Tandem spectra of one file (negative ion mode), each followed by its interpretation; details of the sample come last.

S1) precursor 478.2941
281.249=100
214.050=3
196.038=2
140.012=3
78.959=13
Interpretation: Level 3: LPE 18:1 | C23H46NO7P | [M-H]-. Double-bond position and branching are not determined. tR 96 s. CE 77.
Assigned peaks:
  78.959 O3P-
  281.249 C18H33O2-

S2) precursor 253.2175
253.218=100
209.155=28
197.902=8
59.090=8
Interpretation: Composition C16H29O2-; not identified further. Possibly formed in the source. (p = 1.00). tR 121 s. CE 77.
Assigned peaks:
  209.155 C13H21O2- (loss of C3H8)
  253.218 C16H29O2- precursor

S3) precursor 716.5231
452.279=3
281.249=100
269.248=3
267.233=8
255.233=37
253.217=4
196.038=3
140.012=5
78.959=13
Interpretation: Lipid: PE 16:0_18:1 (C39H76NO8P, [M-H]-). tR 95 s. CE 77.
Assigned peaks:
  78.959 O3P-
  140.012 C2H7NO4P-
  255.233 C16H31O2-
  267.233 C17H31O2-
  281.249 C18H33O2-

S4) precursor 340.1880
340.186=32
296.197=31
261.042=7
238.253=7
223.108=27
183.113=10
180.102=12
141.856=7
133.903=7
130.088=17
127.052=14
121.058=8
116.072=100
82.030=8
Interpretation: Composition C16H26N3O5-; not identified further. (p = 0.99). tR 166 s. CE 77.
Assigned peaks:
  82.030 C4H4NO-
  116.072 C5H10NO2-
  127.052 C5H7N2O2-
  130.088 C6H12NO2-
  180.102 C10H14NO2-
  183.113 C9H15N2O2-
  223.108 C11H15N2O3-
  296.197 C15H26N3O3- (loss of CO2)
  340.186 C16H26N3O5- precursor

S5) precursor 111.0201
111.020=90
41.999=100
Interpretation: Composition C4H3N2O2-; not identified further. (p = 0.99). tR 105 s. CE 77.
Assigned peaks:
  41.999 CNO- (loss of C3H3NO)
  111.020 C4H3N2O2- precursor

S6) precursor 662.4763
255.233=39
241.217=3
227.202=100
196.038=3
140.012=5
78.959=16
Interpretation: PE 14:0_16:0, C35H70NO8P, [M-H]-; phosphatidylethanolamine by its class-specific fragments. The spectrum gives chain length, not branching or attachment site. tR 95 s. CE 77.
Assigned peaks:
  78.959 O3P-
  140.012 C2H7NO4P-
  227.202 C14H27O2-
  255.233 C16H31O2-

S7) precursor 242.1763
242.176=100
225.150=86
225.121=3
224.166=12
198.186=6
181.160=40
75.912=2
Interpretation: Likely formula C13H25NO3 ([M-H]-, ion C13H24NO3-). (p = 1.00). tR 96 s. CE 77.
Possible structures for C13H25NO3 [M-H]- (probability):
  13-amino-13-oxotridecanoic acid, NC(=O)CCCCCCCCCCCC(=O)O (in silico): 17%
  none of these: 83%
Assigned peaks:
  181.160 C12H21O- (loss of CH3NO2)
  198.186 C12H24NO- (loss of CO2)
  224.166 C13H22NO2- (loss of H2O)
  225.150 C13H21O3- (loss of NH3)
  242.176 C13H24NO3- precursor

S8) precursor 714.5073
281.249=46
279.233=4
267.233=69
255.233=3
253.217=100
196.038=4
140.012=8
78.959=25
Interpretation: PE 34:2, C39H74NO8P, [M-H]-; phosphatidylethanolamine by its class-specific fragments. tR 94 s. CE 77.
Assigned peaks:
  78.959 O3P-
  140.012 C2H7NO4P-
  196.038 C5H11NO5P-
  253.217 C16H29O2-
  267.233 C17H31O2-
  279.233 C18H31O2-
  281.249 C18H33O2-

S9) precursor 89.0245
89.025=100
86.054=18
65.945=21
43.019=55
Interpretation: Composition C3H5O3-; not identified further. (p = 1.00). tR 129 s. CE 77.
Assigned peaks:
  43.019 C2H3O- (loss of CH2O2)
  89.025 C3H5O3- precursor

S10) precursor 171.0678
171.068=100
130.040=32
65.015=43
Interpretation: Likely formula C9H8N4 ([M-H]-, ion C9H7N4-). (p = 0.96). tR 126 s. CE 77.
Assigned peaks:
  65.015 C3HN2-
  130.040 C7H4N3- (loss of C2H3N)
  171.068 C9H7N4- precursor

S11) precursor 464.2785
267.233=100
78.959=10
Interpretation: [M-H]- of LPE 17:1, C22H44NO7P (rule-based lipid annotation). Double-bond position and branching are not determined. tR 96 s. CE 77.
Assigned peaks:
  78.959 O3P-
  267.233 C17H31O2-

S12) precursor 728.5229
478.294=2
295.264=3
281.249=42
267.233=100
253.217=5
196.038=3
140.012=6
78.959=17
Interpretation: phosphatidylethanolamine; PE 17:1_18:1; C40H76NO8P; [M-H]-. tR 94 s. CE 77.
Assigned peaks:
  78.959 O3P-
  140.012 C2H7NO4P-
  253.217 C16H29O2-
  267.233 C17H31O2-
  281.249 C18H33O2-

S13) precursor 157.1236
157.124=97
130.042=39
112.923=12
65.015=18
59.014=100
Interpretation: Likely formula C9H18O2 ([M-H]-, ion C9H17O2-). (p = 0.98). tR 130 s. CE 77.
Possible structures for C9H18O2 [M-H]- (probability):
  3,5,5-trimethyl-hexanoic acid, CC(CC(=O)O)CC(C)(C)C: 33%
  Heptyl acetate, CCCCCCCOC(C)=O: 3%
  none of these: 64%
Assigned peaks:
  59.014 C2H3O2- (loss of C7H14)
  157.124 C9H17O2- precursor

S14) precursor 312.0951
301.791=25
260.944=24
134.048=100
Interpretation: Composition C11H14N5O6-; not identified further. (p = 0.92). tR 144 s. CE 77.
Assigned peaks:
  134.048 C5H4N5-

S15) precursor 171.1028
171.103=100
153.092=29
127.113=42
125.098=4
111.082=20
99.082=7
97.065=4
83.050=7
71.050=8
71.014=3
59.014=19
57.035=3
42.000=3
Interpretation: Composition C9H15O3-; not identified further. (p = 1.00). tR 96 s. CE 77.
Assigned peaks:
  57.035 C3H5O-
  59.014 C2H3O2-
  71.014 C3H3O2-
  71.050 C4H7O-
  83.050 C5H7O- (loss of C4H8O2)
  97.065 C6H9O- (loss of C3H6O2)
  99.082 C6H11O- (loss of C3H4O2)
  111.082 C7H11O- (loss of C2H4O2)
  125.098 C8H13O- (loss of CH2O2)
  127.113 C8H15O- (loss of CO2)
  153.092 C9H13O2- (loss of H2O)
  171.103 C9H15O3- precursor

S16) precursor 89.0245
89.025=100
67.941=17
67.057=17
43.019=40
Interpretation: Composition C3H5O3-; not identified further. (p = 1.00). tR 163 s. CE 77.
Assigned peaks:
  43.019 C2H3O- (loss of CH2O2)
  89.025 C3H5O3- precursor

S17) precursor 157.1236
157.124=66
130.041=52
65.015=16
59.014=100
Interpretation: Likely formula C9H18O2 ([M-H]-, ion C9H17O2-). (p = 0.99). tR 159 s. CE 77.
Possible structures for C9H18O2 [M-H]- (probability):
  3,5,5-trimethyl-hexanoic acid, CC(CC(=O)O)CC(C)(C)C: 10%
  none of these: 90%
Assigned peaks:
  59.014 C2H3O2- (loss of C7H14)
  157.124 C9H17O2- precursor

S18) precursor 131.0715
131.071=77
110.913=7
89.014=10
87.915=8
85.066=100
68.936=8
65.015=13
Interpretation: Composition C6H11O3-; not identified further. (p = 1.00). tR 146 s. CE 77.
Assigned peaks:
  85.066 C5H9O- (loss of CH2O2)
  131.071 C6H11O3- precursor

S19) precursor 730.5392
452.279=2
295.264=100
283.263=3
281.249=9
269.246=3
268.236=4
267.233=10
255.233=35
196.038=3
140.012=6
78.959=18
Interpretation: PE 16:0_19:1, C40H78NO8P, [M-H]-; phosphatidylethanolamine by its class-specific fragments. Double-bond positions are not determined. tR 94 s. CE 77.
Assigned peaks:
  78.959 O3P-
  140.012 C2H7NO4P-
  255.233 C16H31O2-
  267.233 C17H31O2-
  281.249 C18H33O2-
  295.264 C19H35O2-

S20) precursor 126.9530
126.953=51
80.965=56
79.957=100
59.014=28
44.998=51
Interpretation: Likely formula CH4O3S2 ([M-H]-, ion CH3O3S2-). (p = 0.95). tR 135 s. CE 77.
Possible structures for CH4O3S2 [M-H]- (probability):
  sulfanylmethanesulfonic acid, O=S(=O)(O)CS: 38%
  sulfosulfanylmethane, CSS(=O)(=O)O: 37%
  none of these: 25%
Assigned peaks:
  44.998 CHO2- (loss of H2OS2)
  80.965 HO3S- (loss of CH2S)
  126.953 CH3O3S2- precursor

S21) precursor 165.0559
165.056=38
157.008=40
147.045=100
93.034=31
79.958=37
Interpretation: Composition C9H9O3-; not identified further. (p = 1.00). tR 140 s. CE 77.
Assigned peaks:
  93.034 C6H5O- (loss of C3H4O2)
  147.045 C9H7O2- (loss of H2O)
  165.056 C9H9O3- precursor

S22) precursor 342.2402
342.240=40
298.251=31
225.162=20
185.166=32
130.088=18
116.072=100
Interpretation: Likely formula C17H33N3O4 ([M-H]-, ion C17H32N3O4-). (p = 0.99). tR 117 s. CE 77.
Assigned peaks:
  116.072 C5H10NO2-
  130.088 C6H12NO2-
  185.166 C10H21N2O-
  225.162 C12H21N2O2-
  298.251 C16H32N3O2- (loss of CO2)
  342.240 C17H32N3O4- precursor

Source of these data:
Species: Escherichia coli
Mass spectrometer: Thermo Orbitrap Exploris 240
Preparation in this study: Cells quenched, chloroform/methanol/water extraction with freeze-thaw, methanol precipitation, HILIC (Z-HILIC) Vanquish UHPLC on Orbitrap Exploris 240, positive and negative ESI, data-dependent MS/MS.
Material: bacterial cell pellet
Strain: clinical isolate
Treatment: untreated growth control
Time: 4 h
Dataset: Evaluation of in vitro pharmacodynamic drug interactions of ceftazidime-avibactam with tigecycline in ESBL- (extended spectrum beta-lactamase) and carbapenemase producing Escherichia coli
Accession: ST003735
